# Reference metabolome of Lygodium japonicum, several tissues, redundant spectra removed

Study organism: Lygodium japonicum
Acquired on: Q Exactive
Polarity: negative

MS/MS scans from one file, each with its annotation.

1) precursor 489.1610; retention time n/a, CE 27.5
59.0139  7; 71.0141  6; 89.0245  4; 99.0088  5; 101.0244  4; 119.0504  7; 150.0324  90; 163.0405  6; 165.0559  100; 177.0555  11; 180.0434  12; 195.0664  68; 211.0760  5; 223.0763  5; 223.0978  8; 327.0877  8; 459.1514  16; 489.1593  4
Likely formula C21H30O13 ([M-H]-, ion C21H29O13-). Confidence 0.99.

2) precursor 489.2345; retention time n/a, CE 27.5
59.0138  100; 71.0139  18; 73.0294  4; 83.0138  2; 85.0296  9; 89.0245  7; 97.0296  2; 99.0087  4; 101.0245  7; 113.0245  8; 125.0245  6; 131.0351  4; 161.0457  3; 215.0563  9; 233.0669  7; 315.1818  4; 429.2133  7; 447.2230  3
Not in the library, but it fragments like Geranyl 6-O-alpha-L-arabinofuranosyl-beta-D-glucopyranoside (CC(C)=CCCC(C)=CCOC1OC(COC2OC(CO)C(O)C2O)C(O)C(O)C1O) offset by +42.0106 = +C2H2O. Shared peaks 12, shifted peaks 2. That gives C23H38O11 ([M-H]-). Likely change: an acetyl group added. The formula is firmer than the structure.

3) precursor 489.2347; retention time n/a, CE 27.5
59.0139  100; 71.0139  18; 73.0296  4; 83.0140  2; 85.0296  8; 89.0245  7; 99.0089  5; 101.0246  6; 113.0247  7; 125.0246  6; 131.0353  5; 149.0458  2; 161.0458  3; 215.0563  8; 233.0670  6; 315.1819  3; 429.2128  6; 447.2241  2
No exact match. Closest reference: Geranyl 6-O-alpha-L-arabinofuranosyl-beta-D-glucopyranoside, CC(C)=CCCC(C)=CCOC1OC(COC2OC(CO)C(O)C2O)C(O)C(O)C1O ([M-H]- 447.2236), shifted by +42.0106 (+C2H2O). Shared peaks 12, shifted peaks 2. Formula C23H38O11, [M-H]-. Reads as an acetyl group added. The scaffold is a hypothesis.

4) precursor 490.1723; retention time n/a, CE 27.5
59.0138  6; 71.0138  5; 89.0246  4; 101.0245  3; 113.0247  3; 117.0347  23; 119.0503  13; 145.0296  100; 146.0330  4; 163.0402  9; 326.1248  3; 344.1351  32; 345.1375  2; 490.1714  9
The ion is C24H28NO10-. Confidence 0.99.

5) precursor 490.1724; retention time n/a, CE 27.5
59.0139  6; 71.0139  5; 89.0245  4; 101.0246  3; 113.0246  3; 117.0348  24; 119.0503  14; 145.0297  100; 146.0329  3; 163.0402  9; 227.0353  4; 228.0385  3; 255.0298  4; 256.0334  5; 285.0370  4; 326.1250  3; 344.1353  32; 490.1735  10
Main product ions: 344.1353 C15H22NO8-, 145.0297 C9H5O2-, 119.0503 C8H7O-, 117.0348 C8H5O-. The ion is C24H28NO10-. Confidence 0.99.

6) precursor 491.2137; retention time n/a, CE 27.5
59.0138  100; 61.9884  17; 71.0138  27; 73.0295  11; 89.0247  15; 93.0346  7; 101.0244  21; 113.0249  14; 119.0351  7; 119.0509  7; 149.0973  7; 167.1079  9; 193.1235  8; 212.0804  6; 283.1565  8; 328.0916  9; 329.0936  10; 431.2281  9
The ion is C22H35O12-. Confidence 0.99.

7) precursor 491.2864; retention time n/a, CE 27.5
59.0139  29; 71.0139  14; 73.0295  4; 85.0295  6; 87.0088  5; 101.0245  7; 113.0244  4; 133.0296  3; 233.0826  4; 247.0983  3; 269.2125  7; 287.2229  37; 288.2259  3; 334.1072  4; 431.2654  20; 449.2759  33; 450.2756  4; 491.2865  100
The ion is C24H43O10-. Confidence 0.99.

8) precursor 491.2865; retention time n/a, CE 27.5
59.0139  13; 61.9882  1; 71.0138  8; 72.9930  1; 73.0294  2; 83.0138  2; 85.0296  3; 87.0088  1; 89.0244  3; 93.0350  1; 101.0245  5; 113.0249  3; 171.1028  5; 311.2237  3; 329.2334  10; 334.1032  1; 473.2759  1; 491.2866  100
The ion is C24H43O10-. Likely class: Fatty Acyls. Confidence 1.00.

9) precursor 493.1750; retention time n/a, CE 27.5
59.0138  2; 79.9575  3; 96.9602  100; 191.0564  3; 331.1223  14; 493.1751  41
Fragment formulas: 331.1223 C15H23O6S-, 96.9602 HO4S-. Likely formula C21H34O11S ([M-H]-, ion C21H33O11S-). Confidence 0.92.

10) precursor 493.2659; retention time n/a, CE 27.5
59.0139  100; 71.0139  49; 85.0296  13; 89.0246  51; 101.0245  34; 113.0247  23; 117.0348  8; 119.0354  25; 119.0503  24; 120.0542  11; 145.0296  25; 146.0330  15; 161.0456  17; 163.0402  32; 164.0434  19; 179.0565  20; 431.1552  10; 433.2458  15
The ion is C23H41O11-. Confidence 0.97.

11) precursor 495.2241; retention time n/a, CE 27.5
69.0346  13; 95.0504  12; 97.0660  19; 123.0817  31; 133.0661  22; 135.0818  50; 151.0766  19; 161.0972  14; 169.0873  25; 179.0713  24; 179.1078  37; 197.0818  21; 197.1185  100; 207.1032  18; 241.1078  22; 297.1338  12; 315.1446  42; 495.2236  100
Likely formula C25H36O10 ([M-H]-, ion C25H35O10-). Confidence 0.99.

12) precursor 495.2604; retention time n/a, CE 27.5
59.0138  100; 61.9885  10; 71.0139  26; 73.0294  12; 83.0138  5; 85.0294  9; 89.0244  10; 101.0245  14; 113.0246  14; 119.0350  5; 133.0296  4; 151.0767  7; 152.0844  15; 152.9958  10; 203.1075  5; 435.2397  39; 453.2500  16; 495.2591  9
The ion is C26H39O9-. Confidence 0.99.

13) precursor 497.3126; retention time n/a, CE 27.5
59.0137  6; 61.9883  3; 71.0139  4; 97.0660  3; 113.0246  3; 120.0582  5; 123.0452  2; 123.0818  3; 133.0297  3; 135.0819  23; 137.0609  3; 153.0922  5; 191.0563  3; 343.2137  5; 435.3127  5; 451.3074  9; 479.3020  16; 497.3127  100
The ion is C27H45O8-. Confidence 0.99.

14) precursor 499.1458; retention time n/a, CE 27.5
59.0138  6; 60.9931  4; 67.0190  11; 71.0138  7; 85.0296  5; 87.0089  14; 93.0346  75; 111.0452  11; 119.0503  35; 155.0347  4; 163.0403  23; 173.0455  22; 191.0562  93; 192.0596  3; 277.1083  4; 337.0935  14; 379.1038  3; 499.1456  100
Likely formula C22H28O13 ([M-H]-, ion C22H27O13-). Confidence 1.00.

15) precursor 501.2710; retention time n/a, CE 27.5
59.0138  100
The ion is C25H41O10-. Confidence 0.93.

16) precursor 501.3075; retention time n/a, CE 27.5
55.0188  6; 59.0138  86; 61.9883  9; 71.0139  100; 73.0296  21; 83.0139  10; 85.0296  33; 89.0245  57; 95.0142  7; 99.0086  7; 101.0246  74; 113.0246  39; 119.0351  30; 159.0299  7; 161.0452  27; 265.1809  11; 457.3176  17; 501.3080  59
The ion is C26H45O9-. Confidence 0.98.

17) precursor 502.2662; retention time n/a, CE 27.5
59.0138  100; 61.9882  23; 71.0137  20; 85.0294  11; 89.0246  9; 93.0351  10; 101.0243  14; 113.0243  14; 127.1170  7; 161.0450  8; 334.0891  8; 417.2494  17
The ion is C24H40NO10-. Confidence 0.97.

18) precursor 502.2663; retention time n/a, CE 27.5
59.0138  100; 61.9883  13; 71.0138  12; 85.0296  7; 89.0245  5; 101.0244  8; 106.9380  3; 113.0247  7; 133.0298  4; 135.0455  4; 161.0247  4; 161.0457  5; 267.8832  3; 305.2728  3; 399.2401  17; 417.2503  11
The ion is C24H40NO10-. Confidence 0.97.

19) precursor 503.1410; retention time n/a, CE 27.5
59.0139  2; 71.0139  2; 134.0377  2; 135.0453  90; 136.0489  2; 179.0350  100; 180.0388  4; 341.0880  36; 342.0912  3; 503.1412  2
Assigned ions: 179.0350 C9H7O4-, 135.0453 C8H7O2-. Likely formula C21H28O14 ([M-H]-, ion C21H27O14-). Likely class: Organooxygen compounds. Confidence 1.00.
Chance of each structure for C21H28O14 [M-H]-: O=C(O)C=Cc1ccc(OC2OC(CO)C(O)C(O)C2O)c(OC2OC(CO)C(O)C(O)C2O)c1 (in silico), p=0.20; O=C(C=Cc1ccc(OC2OC(CO)C(O)C(O)C2O)c(O)c1)OC1OC(CO)C(O)C(O)C1O, p=0.04; something else, p=0.76

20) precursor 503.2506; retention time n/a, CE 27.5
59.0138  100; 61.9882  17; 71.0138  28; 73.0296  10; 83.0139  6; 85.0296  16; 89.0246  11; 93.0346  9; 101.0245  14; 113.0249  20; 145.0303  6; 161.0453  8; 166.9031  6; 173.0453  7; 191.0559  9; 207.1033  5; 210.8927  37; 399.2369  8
The ion is C24H39O11-. Confidence 0.99.

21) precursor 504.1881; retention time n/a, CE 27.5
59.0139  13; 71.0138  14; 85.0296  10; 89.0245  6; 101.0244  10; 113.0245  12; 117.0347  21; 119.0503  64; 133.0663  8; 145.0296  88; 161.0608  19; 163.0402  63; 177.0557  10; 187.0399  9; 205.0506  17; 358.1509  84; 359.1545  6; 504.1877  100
Assigned ions: 358.1509 C16H24NO8-, 163.0402 C9H7O3-, 161.0608 C10H9O2-, 145.0296 C9H5O2-, 119.0503 C8H7O-, 117.0347 C8H5O-. Tentative composition C25H30NO10-. Confidence 0.84.

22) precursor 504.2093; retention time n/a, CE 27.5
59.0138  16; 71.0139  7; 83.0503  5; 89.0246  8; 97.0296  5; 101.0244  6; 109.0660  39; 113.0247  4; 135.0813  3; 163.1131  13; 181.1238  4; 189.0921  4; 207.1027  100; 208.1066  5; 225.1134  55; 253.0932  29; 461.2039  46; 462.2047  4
The ion is best explained as C22H34NO12-.

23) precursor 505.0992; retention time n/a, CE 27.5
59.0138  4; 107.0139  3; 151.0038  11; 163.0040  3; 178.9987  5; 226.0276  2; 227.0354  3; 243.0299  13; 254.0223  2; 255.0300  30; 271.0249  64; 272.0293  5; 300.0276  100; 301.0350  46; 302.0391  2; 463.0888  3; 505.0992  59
[M-H]- of Quercetin-3-O-glucosyl-6''-acetate (C23H22O13); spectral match. C1(Oc2c(-c3ccc(O)c(O)c3)oc3cc(O)cc(O)c3c2=O)OC(COC(C)=O)C(O)C(O)C1O Isomers are not excluded.

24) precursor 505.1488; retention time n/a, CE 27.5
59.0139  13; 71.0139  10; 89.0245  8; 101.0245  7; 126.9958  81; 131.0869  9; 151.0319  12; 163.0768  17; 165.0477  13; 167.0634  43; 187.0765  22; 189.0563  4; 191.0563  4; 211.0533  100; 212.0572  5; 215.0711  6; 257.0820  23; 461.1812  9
Assigned ions: 257.0820 C15H13O4-, 211.0533 C10H12O3P-, 187.0765 C12H11O2-, 163.0768 C10H11O2-. Best formula C21H31O12P as [M-H]-; not identified further.

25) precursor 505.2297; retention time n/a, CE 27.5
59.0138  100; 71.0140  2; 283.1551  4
Main product ions: 283.1551 C15H23O5-, 59.0138 C2H3O2-. The ion is C23H37O12-. Confidence 1.00.

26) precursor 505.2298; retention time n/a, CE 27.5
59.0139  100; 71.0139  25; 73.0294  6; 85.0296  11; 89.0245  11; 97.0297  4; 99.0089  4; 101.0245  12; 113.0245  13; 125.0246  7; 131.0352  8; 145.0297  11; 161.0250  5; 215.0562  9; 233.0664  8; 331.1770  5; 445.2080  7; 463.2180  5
Fragments: 113.0245 C5H5O3-, 101.0245 C4H5O3-, 89.0245 C3H5O3-, 85.0296 C4H5O2-, 71.0139 C3H3O2-, 59.0139 C2H3O2-. The ion is C23H37O12-. Confidence 0.99.

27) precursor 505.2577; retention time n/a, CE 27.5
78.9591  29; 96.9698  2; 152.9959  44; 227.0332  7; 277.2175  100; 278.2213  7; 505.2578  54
Fragments are those of a lysophosphatidylglycerol. Mass fits LPG 18:3, C24H43O9P, as [M-H]-. Double-bond position and branching are not determined.

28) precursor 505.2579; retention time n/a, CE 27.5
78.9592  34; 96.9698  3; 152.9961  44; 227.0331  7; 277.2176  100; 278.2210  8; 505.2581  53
Fragments are those of a lysophosphatidylglycerol. Mass fits LPG 18:3, C24H43O9P, as [M-H]-. Double-bond position and branching are not determined.

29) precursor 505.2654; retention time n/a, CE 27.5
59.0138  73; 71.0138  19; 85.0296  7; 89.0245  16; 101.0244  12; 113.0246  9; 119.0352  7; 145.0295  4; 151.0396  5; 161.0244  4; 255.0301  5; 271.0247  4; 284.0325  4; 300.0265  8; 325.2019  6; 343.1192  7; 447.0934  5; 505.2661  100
Assigned ions: 89.0245 C3H5O3-, 71.0138 C3H3O2-, 59.0138 C2H3O2-. Likely formula C24H42O11 ([M-H]-, ion C24H41O11-). Confidence 0.86.
